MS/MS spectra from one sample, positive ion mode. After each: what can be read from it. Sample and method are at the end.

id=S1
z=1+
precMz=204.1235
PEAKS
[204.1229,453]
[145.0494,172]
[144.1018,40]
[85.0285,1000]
Assigned ions: 145.0494 C6H9O4+, 85.0285 C4H5O2+. The ion is C9H18NO4+. Estimated probability 1.00. Retention 42 s.

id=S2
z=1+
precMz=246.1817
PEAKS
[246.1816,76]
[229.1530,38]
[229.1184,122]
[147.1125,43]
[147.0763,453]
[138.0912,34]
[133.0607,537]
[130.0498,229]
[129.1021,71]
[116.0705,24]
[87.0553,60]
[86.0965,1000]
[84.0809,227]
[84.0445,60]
Main product ions: 147.0763 C5H11N2O3+, 133.0607 C4H9N2O3+, 86.0965 C5H12N+. Ion C11H24N3O3+, likely [M+H]+ of C11H23N3O3; structure open. Likely class: Carboxylic acids and derivatives. Estimated probability 0.96. Retention 52 s.

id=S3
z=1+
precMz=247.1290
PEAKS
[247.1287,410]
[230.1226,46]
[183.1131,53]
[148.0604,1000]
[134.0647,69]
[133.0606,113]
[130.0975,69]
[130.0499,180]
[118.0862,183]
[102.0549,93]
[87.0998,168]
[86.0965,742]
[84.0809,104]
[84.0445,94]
Assigned ions: 148.0604 C5H10NO4+, 118.0862 C5H12NO2+, 86.0965 C5H12N+. Ion C10H19N2O5+, likely [M+H]+ of C10H18N2O5; structure open. Estimated probability 0.97. Retention 53 s.

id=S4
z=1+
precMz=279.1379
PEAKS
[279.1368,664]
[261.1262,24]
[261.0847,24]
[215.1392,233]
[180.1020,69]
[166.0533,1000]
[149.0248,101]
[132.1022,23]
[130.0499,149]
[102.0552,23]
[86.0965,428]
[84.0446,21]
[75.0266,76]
Assigned ions: 215.1392 C10H19N2O3+, 180.1020 C10H14NO2+, 166.0533 C5H12NO3S+, 130.0499 C5H8NO3+, 86.0965 C5H12N+, 75.0266 C3H7S+. Ion C11H23N2O4S+, likely [M+H]+ of C11H22N2O4S; structure open. Estimated probability 0.97. Retention 57 s.
Chance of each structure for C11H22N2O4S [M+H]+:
Ile-Met(O), CCC(C)C(N)C(=O)NC(CC[S+](C)[O-])C(=O)O 39%
CC(C)CC(N)C(=O)NC(CCS(C)=O)C(=O)O 18%
other 43%

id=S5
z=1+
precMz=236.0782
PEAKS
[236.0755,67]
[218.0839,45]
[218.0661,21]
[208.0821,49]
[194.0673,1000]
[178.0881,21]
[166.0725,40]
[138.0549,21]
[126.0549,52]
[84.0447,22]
Peaks explained: 208.0821 C8H10N5O2+, 194.0673 C7H8N5O2+, 166.0725 C6H8N5O+, 126.0549 C6H8NO2+. Ion C9H10N5O3+, likely [M+H]+ of C9H9N5O3; structure open. Likely class: Pteridines and derivatives. Estimated probability 0.96. Retention 58 s.
Chance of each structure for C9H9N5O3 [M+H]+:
CC(=O)Cc1nc2nc(N)[nH]c(=O)c2[nH]c1=O (in silico) 9%
CC(=O)C(=O)C1=Nc2c(nc(N)[nH]c2=O)NC1 4%
2-amino-6-(2-oxopropyl)-3,8-dihydropteridine-4,7-dione, CC(=O)Cc1nc2c(=O)[nH]c(N)nc2[nH]c1=O 3%
other 84%

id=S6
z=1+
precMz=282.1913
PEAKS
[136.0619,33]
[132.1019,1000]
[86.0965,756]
Main product ions: 132.1019 C6H14NO2+, 86.0965 C5H12N+. Ion C12H28NO6+, likely [M+H]+ of C12H27NO6; structure open. Estimated probability 0.94. Retention 61 s.
Chance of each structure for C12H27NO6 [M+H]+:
OCCOCCOCCOCCN(CCO)CCO 12%
OCCOCCNCCOCCOCCOCCO 6%
other 82%

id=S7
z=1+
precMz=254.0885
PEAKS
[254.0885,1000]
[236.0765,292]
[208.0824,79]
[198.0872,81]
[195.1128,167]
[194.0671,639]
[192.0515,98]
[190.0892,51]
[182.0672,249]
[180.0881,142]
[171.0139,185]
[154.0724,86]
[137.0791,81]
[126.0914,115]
Peaks explained: 194.0671 C7H8N5O2+, 192.0515 C7H6N5O2+, 182.0672 C6H8N5O2+, 180.0881 C7H10N5O+, 171.0139 C4H3N4O4+, 126.0914 C7H12NO+. Ion C9H12N5O4+, likely [M+H]+ of C9H11N5O4; structure open. Estimated probability 0.93. Retention 64 s.

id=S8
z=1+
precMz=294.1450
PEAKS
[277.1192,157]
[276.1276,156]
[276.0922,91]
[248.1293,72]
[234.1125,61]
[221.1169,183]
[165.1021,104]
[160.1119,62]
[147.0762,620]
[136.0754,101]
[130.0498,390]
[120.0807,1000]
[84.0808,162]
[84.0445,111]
Assigned ions: 147.0762 C5H11N2O3+, 130.0498 C5H8NO3+, 120.0807 C8H10N+, 84.0808 C5H10N+. [M+H]+ of C14H19N3O4. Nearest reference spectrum Phe-Gln, OC(=O)C(CCC(N)=O)NC(=O)C(N)Cc1ccccc1; the fit is partial, so an isomer is as likely. Retention 73 s.

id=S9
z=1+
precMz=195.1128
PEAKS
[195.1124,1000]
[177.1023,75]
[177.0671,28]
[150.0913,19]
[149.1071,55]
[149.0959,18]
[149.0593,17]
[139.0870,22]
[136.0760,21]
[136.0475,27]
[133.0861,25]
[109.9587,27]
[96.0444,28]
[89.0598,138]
Main product ions: 177.1023 C10H13N2O+, 149.1071 C9H13N2+. Ion C10H15N2O2+, likely [M+H]+ of C10H14N2O2; structure open. Estimated probability 0.84. Retention 82 s.

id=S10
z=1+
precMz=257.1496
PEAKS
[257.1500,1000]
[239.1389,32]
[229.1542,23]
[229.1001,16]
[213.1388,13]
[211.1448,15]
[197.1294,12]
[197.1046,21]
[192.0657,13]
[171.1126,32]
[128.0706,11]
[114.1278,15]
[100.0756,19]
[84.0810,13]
Fragment formulas: 239.1389 C12H19N2O3+, 229.1542 C11H21N2O3+, 171.1126 C8H15N2O2+, 100.0756 C5H10NO+. The ion is C12H21N2O4+. Estimated probability 0.96. Retention 82 s.

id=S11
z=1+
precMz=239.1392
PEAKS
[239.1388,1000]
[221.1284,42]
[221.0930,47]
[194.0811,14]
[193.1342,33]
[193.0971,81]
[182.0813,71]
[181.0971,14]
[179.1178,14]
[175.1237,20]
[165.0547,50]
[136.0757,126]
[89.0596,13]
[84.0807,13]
The ion is C12H19N2O3+. Estimated probability 0.98. Retention 83 s.

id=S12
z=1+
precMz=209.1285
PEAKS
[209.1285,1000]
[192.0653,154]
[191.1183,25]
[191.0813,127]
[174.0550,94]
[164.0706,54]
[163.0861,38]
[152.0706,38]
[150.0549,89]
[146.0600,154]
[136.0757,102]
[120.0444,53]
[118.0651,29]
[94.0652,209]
Assigned ions: 146.0600 C9H8NO+, 94.0652 C6H8N+. The ion is C11H17N2O2+. Estimated probability 0.99. Retention 88 s.

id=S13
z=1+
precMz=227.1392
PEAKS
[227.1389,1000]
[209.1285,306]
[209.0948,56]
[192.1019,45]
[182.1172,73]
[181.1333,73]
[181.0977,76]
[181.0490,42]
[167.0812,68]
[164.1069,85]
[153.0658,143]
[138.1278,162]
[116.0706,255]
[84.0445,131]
Main product ions: 209.1285 C11H17N2O2+, 153.0658 C7H9N2O2+, 138.1278 C9H16N+, 116.0706 C5H10NO2+. Ion C11H19N2O3+, likely [M+H]+ of C11H18N2O3; structure open. Estimated probability 0.77. Retention 88 s.

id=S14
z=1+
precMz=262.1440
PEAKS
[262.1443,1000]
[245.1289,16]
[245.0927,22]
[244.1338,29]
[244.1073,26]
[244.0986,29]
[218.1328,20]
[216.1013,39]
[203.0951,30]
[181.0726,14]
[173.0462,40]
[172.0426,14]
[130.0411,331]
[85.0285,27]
Main product ions: 244.1338 C15H18NO2+, 216.1013 C13H14NO2+. The ion is C15H20NO3+. Estimated probability 0.97. Retention 89 s.

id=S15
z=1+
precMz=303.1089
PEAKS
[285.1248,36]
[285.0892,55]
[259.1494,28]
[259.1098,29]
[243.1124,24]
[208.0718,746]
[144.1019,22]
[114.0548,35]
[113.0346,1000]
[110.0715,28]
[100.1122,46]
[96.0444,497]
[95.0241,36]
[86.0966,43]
Fragments: 208.0718 C9H10N3O3+, 113.0346 C4H5N2O2+. Best formula C14H14N4O4 as [M+H]+; not identified further. Retention 94 s.

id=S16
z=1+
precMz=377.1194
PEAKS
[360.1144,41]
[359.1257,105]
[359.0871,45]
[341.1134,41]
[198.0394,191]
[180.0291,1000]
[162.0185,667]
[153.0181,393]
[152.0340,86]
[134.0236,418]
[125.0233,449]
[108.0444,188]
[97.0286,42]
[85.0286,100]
Fragment formulas: 180.0291 C8H6NO4+, 153.0181 C7H5O4+, 134.0236 C7H4NO2+, 125.0233 C6H5O3+. Ion C14H21N2O10+, likely [M+NH4]+ of C14H17NO10; structure open. Estimated probability 0.98. Retention 114 s.
Chance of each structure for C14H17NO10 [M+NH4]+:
Triglochinin, N#CC(OC1OC(CO)C(O)C(O)C1O)=C(C=CC(=O)O)CC(=O)O 10%
N#CC(=CC=C(CC(=O)O)C(=O)O)OC1OC(CO)C(O)C(O)C1O 5%
other 85%

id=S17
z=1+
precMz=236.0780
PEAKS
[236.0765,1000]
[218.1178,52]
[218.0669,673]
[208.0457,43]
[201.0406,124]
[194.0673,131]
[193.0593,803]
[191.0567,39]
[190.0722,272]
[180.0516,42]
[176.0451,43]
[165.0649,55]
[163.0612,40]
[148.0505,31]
Assigned ions: 218.0669 C9H8N5O2+, 194.0673 C7H8N5O2+, 190.0722 C8H8N5O+. The ion is C9H10N5O3+. Estimated probability 1.00. Retention 117 s.

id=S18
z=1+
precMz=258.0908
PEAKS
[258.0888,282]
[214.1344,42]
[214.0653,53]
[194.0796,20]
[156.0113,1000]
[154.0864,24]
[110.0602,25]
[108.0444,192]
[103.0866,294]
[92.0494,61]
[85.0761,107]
Main product ions: 156.0113 C6H6NO2S+, 108.0444 C6H6NO+, 103.0866 C4H11N2O+. Ion C10H16N3O3S+, likely [M+H]+ of C10H15N3O3S; structure open. Likely class: Benzene and substituted derivatives. Estimated probability 0.98. Retention 123 s.

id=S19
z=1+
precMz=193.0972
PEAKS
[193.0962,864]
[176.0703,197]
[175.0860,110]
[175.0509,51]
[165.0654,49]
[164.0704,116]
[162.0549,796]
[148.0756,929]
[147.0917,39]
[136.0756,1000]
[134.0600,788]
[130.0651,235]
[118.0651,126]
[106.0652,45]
Fragments: 176.0703 C10H10NO2+, 162.0549 C9H8NO2+, 148.0756 C9H10NO+, 136.0756 C8H10NO+, 134.0600 C8H8NO+, 130.0651 C9H8N+. Ion C10H13N2O2+, likely [M+H]+ of C10H12N2O2; structure open. Estimated probability 0.78. Retention 135 s.

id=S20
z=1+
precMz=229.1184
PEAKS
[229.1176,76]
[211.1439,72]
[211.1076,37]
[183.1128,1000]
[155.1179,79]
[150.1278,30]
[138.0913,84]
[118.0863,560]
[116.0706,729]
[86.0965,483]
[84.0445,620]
The precursor loses CH2O2 (formic acid (or H2O + CO)) to 183.1128. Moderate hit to Pyroglutamylvaline, C1CC(=O)NC1C(=O)NC(C(=O)O)C(C)C; C10H16N2O4 as [M+H]+. The formula is firmer than the structure. Retention 144 s.

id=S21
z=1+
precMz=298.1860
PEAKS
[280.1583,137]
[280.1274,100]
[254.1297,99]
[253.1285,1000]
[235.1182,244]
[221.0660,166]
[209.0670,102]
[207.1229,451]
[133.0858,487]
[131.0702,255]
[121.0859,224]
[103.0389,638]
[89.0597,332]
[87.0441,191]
Peaks explained: 253.1285 C10H21O7+, 207.1229 C9H19O5+, 133.0858 C6H13O3+, 131.0702 C6H11O3+, 103.0389 C4H7O3+, 89.0597 C4H9O2+. Ion C12H28NO7+, likely [M+NH4]+ of C12H24O7; structure open. Estimated probability 0.94. Retention 146 s.
Chance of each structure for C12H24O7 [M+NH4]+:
CCOC(=O)COCCOCCOCCOCCO 48%
other 52%

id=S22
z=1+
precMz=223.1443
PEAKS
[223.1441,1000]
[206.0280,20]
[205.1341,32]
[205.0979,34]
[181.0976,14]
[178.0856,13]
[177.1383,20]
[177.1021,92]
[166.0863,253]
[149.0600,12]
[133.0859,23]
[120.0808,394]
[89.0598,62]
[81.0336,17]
Assigned ions: 177.1021 C10H13N2O+, 166.0863 C9H12NO2+, 120.0808 C8H10N+. The ion is C12H19N2O2+. Estimated probability 0.99. Retention 163 s.

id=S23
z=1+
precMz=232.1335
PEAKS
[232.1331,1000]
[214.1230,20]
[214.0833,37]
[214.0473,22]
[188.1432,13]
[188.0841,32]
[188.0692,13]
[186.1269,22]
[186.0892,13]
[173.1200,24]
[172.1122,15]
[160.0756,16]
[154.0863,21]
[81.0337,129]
Main product ions: 186.1269 C13H16N+, 154.0863 C8H12NO2+, 81.0337 C5H5O+. The ion is C14H18NO2+. Estimated probability 0.99. Retention 165 s.

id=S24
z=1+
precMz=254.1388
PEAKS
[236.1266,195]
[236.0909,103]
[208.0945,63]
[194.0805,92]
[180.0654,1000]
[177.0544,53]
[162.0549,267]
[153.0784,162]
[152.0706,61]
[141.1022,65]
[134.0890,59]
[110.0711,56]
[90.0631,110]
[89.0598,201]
Main product ions: 194.0805 C10H12NO3+, 180.0654 C9H10NO3+, 152.0706 C8H10NO2+, 89.0598 C4H9O2+. Ion C13H20NO4+, likely [M+H]+ of C13H19NO4; structure open. Estimated probability 0.95. Retention 182 s.

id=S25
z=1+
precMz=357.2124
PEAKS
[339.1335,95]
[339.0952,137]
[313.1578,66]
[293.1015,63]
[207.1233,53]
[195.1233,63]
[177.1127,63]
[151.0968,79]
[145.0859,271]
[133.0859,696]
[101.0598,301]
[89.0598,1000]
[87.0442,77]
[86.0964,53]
Assigned ions: 145.0859 C7H13O3+, 133.0859 C6H13O3+, 101.0598 C5H9O2+, 89.0598 C4H9O2+. Ion C15H33O9+, likely [M+H]+ of C15H32O9; structure open. Estimated probability 0.95. Retention 183 s.
Chance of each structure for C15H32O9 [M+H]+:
1,3-bis[2-[2-(2-hydroxyethoxy)ethoxy]ethoxy]propan-2-ol, OCCOCCOCCOCC(O)COCCOCCOCCO 10%
OCCOCCOCCOCCOCC(O)COCCOCCO (in silico) 7%
other 83%

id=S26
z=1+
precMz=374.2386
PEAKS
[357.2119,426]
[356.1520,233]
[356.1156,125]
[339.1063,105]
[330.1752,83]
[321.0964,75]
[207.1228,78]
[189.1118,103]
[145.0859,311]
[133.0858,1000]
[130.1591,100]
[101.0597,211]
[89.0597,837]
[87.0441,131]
Assigned ions: 133.0858 C6H13O3+, 89.0597 C4H9O2+. Ion C15H36NO9+, likely [M+NH4]+ of C15H32O9; structure open. Likely class: Glycerolipids. Estimated probability 0.97. Retention 187 s.

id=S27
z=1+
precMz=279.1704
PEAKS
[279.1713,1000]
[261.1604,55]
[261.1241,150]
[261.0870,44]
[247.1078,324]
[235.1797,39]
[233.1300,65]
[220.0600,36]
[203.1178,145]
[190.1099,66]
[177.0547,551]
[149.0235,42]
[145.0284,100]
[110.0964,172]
Main product ions: 203.1178 C12H15N2O+, 177.0547 C10H9O3+, 145.0284 C9H5O2+, 110.0964 C7H12N+. Ion C15H23N2O3+, likely [M+H]+ of C15H22N2O3; structure open. Likely class: Cinnamic acids and derivatives. Estimated probability 0.92. Retention 197 s.
Chance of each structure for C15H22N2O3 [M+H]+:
Feruloylcadaverine, COc1cc(C=CC(=O)NCCCCCN)ccc1O 29%
other 71%

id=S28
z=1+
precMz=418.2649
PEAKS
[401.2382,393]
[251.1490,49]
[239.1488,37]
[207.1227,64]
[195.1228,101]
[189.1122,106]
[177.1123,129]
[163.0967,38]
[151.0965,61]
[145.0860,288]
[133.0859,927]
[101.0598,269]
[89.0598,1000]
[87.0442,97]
Assigned ions: 401.2382 C17H37O10+, 145.0860 C7H13O3+, 133.0859 C6H13O3+, 89.0598 C4H9O2+. Ion C17H40NO10+, likely [M+NH4]+ of C17H36O10; structure open. Estimated probability 1.00. Retention 201 s.
Chance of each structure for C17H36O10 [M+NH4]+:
OCCOCCOCCOCCOCCOCC(O)COCCOCCO (in silico) 8%
OCCOCCOCCOCCOCC(O)COCCOCCOCCO (in silico) 7%
other 85%

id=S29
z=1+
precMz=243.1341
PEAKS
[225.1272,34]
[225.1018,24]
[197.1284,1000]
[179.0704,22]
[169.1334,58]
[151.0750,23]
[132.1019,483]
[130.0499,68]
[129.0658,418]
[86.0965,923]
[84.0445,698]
Fragment formulas: 197.1284 C10H17N2O2+, 132.1019 C6H14NO2+, 86.0965 C5H12N+, 84.0445 C4H6NO+. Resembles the [M+H]+ spectrum of Pyroglutamylvaline (CC(C)C(NC(=O)C1CCC(=O)N1)C(=O)O, m/z 229.1183); the precursor differs by +CH2. Ion C11H19N2O4+, neutral C11H18N2O4. Reads as one more CH2 (methylated form or homolog). The formula is firmer than the structure. Retention 210 s.

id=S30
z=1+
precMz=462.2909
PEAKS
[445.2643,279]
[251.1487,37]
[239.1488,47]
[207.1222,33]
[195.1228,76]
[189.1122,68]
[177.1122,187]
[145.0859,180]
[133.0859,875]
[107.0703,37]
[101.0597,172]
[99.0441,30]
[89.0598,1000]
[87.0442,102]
Fragment formulas: 445.2643 C19H41O11+, 177.1122 C8H17O4+, 133.0859 C6H13O3+, 89.0598 C4H9O2+. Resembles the [M+NH4]+ spectrum of undecaethylene glycol (OCCOCCOCCOCCOCCOCCOCCOCCOCCOCCOCCO, m/z 520.3328); the precursor differs by -C3H6O. That gives C19H40O11 ([M+NH4]+). The link is tentative. Retention 218 s.

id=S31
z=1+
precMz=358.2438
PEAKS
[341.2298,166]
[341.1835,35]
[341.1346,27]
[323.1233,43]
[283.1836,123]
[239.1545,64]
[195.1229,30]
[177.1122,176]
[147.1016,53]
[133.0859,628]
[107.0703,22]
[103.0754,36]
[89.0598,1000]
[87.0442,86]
Assigned ions: 177.1122 C8H17O4+, 133.0859 C6H13O3+, 89.0598 C4H9O2+. Ion C15H36NO8+, likely [M+NH4]+ of C15H32O8; structure open. Estimated probability 0.96. Retention 226 s.
Chance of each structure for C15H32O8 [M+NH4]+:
COCCOCCOCCOCCOCCOCCOCCO 30%
OCCCOCCOCCOCCOCCOCCOCCO 19%
CC(O)COCCOCCOCCOCCOCCOCCO 17%
CC(CO)OCCOCCOCCOCCOCCOCCO (in silico) 3%
other 31%

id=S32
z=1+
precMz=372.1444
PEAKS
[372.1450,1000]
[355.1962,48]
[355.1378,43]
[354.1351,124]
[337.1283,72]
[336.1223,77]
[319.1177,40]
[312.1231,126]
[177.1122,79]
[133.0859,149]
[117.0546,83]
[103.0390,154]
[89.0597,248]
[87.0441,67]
Fragment formulas: 133.0859 C6H13O3+, 103.0390 C4H7O3+, 89.0597 C4H9O2+. Ion formula probably C20H22NO6+. Estimated probability 0.65. Retention 228 s.

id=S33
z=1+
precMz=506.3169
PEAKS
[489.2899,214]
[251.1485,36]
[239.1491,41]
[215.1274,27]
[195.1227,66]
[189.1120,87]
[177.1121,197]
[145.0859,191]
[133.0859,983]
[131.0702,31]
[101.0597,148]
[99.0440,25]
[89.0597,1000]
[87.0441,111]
Assigned ions: 133.0859 C6H13O3+, 89.0597 C4H9O2+. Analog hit: undecaethylene glycol | OCCOCCOCCOCCOCCOCCOCCOCCOCCOCCOCCO | [M+NH4]+ | delta -14.0157 | -CH2. That gives C21H44O12 ([M+NH4]+). The formula is firmer than the structure. Retention 230 s.

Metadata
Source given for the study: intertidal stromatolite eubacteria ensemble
Acquired on: Q Exactive
Site: S2
Method: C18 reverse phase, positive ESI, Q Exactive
Setting: stromatolite barrage pool
Material: pool water (dissolved organic matter)
Data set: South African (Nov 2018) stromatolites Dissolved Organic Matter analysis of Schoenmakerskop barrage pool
